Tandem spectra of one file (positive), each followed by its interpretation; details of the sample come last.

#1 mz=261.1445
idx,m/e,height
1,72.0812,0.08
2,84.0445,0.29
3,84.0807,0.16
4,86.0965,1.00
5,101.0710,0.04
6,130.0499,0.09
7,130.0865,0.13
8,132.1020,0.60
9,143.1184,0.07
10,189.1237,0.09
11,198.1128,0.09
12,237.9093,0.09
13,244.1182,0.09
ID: Fragments: 132.1020 C6H14NO2+, 86.0965 C5H12N+, 84.0445 C4H6NO+. Formula C11H20N2O5, ion [M+H]+. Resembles gamma-Glutamylleucine (CC(C)CC(NC(=O)CCC(N)C(=O)O)C(=O)O) but not peak for peak; possibly an isomer. Elutes at 58 s.

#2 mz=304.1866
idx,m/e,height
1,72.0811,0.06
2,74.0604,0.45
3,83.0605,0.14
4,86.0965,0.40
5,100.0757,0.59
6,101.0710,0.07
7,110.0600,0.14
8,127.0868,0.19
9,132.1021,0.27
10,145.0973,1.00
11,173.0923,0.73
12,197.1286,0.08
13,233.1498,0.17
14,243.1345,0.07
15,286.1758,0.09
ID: Main product ions: 173.0923 C7H13N2O3+, 145.0973 C6H13N2O2+, 100.0757 C5H10NO+. Ion C13H26N3O5+, likely [M+H]+ of C13H25N3O5; structure open. Likely class: Polypeptides. Elutes at 60 s.
Ranked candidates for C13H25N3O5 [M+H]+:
Ala-Thr-Leu, CC(C)CC(NC(=O)C(NC(=O)C(C)N)C(C)O)C(=O)O (0.11)
Thr-Ala-Leu, CC(C)CC(NC(=O)C(C)NC(=O)C(N)C(C)O)C(=O)O (0.06)
Ala-Thr-Ile, CCC(C)C(NC(=O)C(NC(=O)C(C)N)C(C)O)C(=O)O (0.04)
other (0.79)

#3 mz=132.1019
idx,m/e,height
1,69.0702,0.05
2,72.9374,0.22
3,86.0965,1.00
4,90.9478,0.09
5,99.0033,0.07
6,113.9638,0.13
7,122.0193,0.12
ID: Ion C6H14NO2+, likely [M+H]+ of C6H13NO2; structure open. Elutes at 62 s.
Ranked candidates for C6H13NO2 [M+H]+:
Leucine, CC(C)CC(N)C(=O)O (0.29)
Isoleucine, CCC(C)C(N)C(=O)O (0.12)
Norleucine, CCCCC(N)C(=O)O (0.05)
other (0.54)

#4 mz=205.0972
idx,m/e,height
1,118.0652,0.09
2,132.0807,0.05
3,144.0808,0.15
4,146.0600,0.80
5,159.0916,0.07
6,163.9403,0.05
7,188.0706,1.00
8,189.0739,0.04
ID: [M+H]+, C11H12N2O2, NC(Cc1c[nH]c2ccccc12)C(=O)O, Tryptophan [level 2] The spectrum does not separate it from O=C(O)CNCc1c[nH]c2ccccc12. Elutes at 77 s.

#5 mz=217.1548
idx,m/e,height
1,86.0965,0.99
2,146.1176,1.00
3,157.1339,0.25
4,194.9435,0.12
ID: Fragment formulas: 157.1339 C8H17N2O+, 146.1176 C7H16NO2+, 86.0965 C5H12N+. Ion C10H21N2O3+, likely [M+H]+ of C10H20N2O3; structure open. Elutes at 113 s.

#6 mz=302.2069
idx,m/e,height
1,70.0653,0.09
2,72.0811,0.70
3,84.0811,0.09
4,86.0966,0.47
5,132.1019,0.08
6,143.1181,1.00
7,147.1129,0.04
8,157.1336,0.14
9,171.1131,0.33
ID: Fragments: 171.1131 C8H15N2O2+, 143.1181 C7H15N2O+, 86.0966 C5H12N+, 72.0811 C4H10N+. Ion C14H28N3O4+, likely [M+H]+ of C14H27N3O4; structure open. Elutes at 123 s.
Ranked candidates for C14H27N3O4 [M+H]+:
Ala-Val-Ile, CCC(C)C(NC(=O)C(NC(=O)C(C)N)C(C)C)C(=O)O (0.18)
Ala-Val-Leu, CC(C)CC(NC(=O)C(NC(=O)C(C)N)C(C)C)C(=O)O (0.12)
other (0.70)

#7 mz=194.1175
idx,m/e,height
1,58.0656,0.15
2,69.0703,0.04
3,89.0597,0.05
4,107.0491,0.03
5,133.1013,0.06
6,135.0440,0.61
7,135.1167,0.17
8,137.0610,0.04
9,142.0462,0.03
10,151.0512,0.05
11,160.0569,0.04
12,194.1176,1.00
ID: Assigned ions: 135.1167 C10H15+, 135.0440 C8H7O2+, 133.1013 C10H13+, 107.0491 C7H7O+, 69.0703 C5H9+, 58.0656 C3H8N+. Composition C11H16NO2+; not identified further. Elutes at 158 s.
Ranked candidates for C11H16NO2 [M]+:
(4-carboxyphenyl)methyl-trimethylazanium, C[N+](C)(C)Cc1ccc(C(=O)O)cc1 (0.30)
other (0.70)

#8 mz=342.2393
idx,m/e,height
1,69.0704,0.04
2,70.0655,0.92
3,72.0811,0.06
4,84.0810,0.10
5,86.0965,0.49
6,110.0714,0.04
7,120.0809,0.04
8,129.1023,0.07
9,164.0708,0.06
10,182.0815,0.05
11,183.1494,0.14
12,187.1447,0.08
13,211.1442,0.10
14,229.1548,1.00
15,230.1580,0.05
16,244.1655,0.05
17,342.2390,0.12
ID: [M+H]+ of diprotin A (C17H31N3O4); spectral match. CCC(C)C(N)C(=O)N1CCCC1C(=O)NC(C(=O)O)C(C)CC Regioisomers cannot be ruled out by MS2. Elutes at 161 s.

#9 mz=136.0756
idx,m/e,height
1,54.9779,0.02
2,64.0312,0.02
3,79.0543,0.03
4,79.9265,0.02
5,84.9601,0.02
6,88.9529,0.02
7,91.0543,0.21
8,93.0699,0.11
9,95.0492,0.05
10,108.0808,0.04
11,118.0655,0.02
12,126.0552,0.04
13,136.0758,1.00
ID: Peaks explained: 108.0808 C7H10N+, 95.0492 C6H7O+, 93.0699 C7H9+, 91.0543 C7H7+. Composition C8H10NO+; not identified further. Elutes at 170 s.

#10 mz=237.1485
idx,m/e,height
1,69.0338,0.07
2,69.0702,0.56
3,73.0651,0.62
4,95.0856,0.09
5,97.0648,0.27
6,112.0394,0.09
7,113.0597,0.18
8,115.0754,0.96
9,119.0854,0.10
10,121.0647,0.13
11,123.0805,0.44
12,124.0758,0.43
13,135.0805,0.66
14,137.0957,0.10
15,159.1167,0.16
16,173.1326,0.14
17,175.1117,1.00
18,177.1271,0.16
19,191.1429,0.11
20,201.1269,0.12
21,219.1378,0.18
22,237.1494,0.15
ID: Fragment formulas: 175.1117 C12H15O+, 135.0805 C9H11O+, 115.0754 C6H11O2+, 73.0651 C4H9O+. Composition C14H21O3+; not identified further. Elutes at 174 s.

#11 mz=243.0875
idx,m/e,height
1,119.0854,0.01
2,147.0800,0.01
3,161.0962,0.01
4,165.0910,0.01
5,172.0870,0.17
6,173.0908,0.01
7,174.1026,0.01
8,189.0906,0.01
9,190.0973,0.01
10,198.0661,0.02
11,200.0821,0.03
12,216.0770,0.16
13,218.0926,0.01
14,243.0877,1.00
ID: The precursor loses CHN (hydrogen cyanide) to 216.0770. Neutral formula C12H10N4O2 ([M+H]+); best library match lumichrome, SMILES Cc1cc2nc3nc(O)nc(O)c3nc2cc1C. Elutes at 191 s.

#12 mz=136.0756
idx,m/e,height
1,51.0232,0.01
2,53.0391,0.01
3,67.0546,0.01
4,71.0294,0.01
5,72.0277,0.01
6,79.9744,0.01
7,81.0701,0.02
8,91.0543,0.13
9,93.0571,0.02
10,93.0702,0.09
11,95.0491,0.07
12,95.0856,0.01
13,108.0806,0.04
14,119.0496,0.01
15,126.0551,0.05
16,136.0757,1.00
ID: Peaks explained: 95.0491 C6H7O+, 93.0702 C7H9+, 91.0543 C7H7+. Composition C8H10NO+; not identified further. Elutes at 203 s.

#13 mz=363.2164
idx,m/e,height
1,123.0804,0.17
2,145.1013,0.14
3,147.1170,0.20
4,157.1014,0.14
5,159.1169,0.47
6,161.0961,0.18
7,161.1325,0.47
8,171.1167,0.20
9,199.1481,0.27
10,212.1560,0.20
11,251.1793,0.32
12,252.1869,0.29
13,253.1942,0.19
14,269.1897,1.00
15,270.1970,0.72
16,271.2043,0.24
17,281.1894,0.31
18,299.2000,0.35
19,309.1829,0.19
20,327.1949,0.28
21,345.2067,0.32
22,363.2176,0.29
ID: Composition C21H31O5+; not identified further. Elutes at 206 s.

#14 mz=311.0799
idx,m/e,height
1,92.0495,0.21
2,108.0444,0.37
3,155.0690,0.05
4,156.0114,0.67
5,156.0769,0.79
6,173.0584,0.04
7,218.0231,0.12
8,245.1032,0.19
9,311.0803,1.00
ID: Fragment formulas: 156.0769 C6H10N3O2+, 156.0114 C6H6NO2S+, 108.0444 C6H6NO+. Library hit: Sulfadimethoxine; C12H14N4O4S; [M+H]+; c1(OC)nc(NS(=O)(=O)c2ccc(N)cc2)cc(OC)n1. The spectrum does not separate it from Sulfadoxine (COc1ncnc(NS(=O)(=O)c2ccc(N)cc2)c1OC). Elutes at 215 s.

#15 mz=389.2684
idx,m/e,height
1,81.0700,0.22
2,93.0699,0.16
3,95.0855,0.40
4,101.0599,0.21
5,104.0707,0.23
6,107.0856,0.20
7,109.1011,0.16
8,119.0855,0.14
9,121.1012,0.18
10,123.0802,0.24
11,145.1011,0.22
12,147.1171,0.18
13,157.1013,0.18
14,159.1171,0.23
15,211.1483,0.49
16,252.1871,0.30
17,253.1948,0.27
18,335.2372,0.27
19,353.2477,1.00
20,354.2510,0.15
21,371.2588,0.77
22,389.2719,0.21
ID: Fragment formulas: 371.2588 C24H35O3+, 353.2477 C24H33O2+. Composition C24H37O4+; not identified further. Elutes at 217 s.

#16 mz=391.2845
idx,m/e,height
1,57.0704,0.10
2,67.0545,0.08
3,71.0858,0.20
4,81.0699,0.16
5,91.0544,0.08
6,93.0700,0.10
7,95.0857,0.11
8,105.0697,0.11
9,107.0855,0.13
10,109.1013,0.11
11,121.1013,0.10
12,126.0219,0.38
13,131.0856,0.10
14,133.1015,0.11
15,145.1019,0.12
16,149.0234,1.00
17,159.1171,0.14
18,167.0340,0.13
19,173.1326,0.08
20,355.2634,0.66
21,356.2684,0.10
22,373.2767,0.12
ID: Fragments: 355.2634 C24H35O2+, 149.0234 C8H5O3+. Composition C24H39O4+; not identified further. Elutes at 226 s.
Ranked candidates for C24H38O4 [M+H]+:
CC(CCC(=O)O)C1CCC2C3CC(=O)C4CC(O)CCC4(C)C3CCC12C (0.11)
3beta-Hydroxy-11-oxo-5beta-cholan-24-oic Acid, CC(CCC(=O)O)C1CCC2C3CCC4CC(O)CCC4(C)C3C(=O)CC12C (0.06)
3beta,7beta-Dihydroxychol-5-en-24-oic Acid, CC(CCC(=O)O)C1CCC2C3C(O)C=C4CC(O)CCC4(C)C3CCC12C (0.06)
3alpha,12beta-Dihydroxy-5beta-chol-9(11)-en-24-oic Acid, CC(CCC(=O)O)C1CCC2C3CCC4CC(O)CCC4(C)C3=CC(O)C12C (0.05)
CC(CCC(=O)O)C1CCC2C3C4OC4C4CC(O)CCC4(C)C3CCC12C (0.03)
other (0.69)

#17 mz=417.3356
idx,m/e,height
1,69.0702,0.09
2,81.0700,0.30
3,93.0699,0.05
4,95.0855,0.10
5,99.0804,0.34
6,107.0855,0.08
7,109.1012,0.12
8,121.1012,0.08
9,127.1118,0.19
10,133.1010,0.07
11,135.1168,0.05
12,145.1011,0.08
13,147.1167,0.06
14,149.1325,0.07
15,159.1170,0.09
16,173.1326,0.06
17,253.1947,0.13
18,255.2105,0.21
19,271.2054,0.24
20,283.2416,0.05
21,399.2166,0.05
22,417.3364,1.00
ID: Peaks explained: 271.2054 C19H27O+, 99.0804 C6H11O+, 81.0700 C6H9+. Composition C27H45O3+; not identified further. Elutes at 235 s.

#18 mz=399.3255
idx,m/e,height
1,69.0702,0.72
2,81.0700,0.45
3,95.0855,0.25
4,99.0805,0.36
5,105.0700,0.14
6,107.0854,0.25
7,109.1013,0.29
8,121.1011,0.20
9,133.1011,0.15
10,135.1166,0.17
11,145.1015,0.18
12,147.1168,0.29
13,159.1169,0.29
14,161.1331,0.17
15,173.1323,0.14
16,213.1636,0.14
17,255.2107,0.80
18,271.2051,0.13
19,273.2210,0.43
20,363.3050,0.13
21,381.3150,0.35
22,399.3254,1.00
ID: Fragments: 381.3150 C27H41O+, 273.2210 C19H29O+, 255.2107 C19H27+, 99.0805 C6H11O+, 81.0700 C6H9+, 69.0702 C5H9+. Composition C27H43O2+; not identified further. Elutes at 242 s.

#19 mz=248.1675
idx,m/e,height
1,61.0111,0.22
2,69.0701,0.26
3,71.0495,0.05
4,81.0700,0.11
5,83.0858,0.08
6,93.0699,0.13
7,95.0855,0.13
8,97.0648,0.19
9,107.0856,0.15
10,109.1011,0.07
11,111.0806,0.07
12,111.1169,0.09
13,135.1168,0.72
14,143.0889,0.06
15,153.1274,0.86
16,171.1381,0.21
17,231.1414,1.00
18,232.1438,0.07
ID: Main product ions: 231.1414 C12H23O2S+, 153.1274 C10H17O+, 135.1168 C10H15+. Composition C12H26NO2S+; not identified further. Elutes at 246 s.

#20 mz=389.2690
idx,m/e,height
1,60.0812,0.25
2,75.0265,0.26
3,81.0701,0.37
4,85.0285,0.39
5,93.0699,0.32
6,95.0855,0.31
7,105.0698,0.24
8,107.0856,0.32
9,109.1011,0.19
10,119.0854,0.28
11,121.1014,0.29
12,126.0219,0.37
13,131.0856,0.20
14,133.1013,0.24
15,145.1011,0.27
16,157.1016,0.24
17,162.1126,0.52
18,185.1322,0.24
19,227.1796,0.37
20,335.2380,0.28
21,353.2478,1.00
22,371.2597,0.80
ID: Assigned ions: 371.2597 C24H35O3+, 353.2478 C24H33O2+, 85.0285 C4H5O2+, 81.0701 C6H9+. Composition C24H37O4+; not identified further. Elutes at 249 s.
